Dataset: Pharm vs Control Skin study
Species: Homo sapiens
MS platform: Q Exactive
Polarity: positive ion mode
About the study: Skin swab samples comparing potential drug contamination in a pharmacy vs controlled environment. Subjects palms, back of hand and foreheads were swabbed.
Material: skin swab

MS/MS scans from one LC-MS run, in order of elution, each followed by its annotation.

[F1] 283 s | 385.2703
227.1285 4 C12H19O4+
203.1024 23 C8H15N2O4+
189.1129 7 C9H17O4+
185.0923 100 C8H13N2O3+
175.1077 13 C7H15N2O3+
126.0789 15
125.0961 11 C8H13O+
97.1013 10 C7H13+
95.0856 27 C7H11+
83.0861 5 C6H11+
Result: Level 4: C20H36N2O5 | [M+H]+.

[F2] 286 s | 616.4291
313.1555 6
252.8832 4
203.1567 5
199.1695 100 C12H23O2+
133.0861 20 C6H13O3+
101.0593 5 C5H9O2+
89.0599 18 C4H9O2+
Result: Ion C29H62NO12+, likely [M+NH4]+ of C29H58O12; structure open.

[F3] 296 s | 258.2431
258.2432 21 C15H32NO2+ (precursor)
241.2168 12 C15H29O2+ loss of NH3
240.2323 11 C15H30NO+ loss of H2O
95.0855 5 C7H11+
76.0760 100 C3H10NO+
58.0657 19 C3H8N+
57.0705 4 C4H9+
Result: C15H31NO2, seen as [M+H]+. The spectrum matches Lauric isopropanolamide, CCCCCCCCCCCC(=O)NCC(C)O (MSI level 2). Chain isomers are possible.
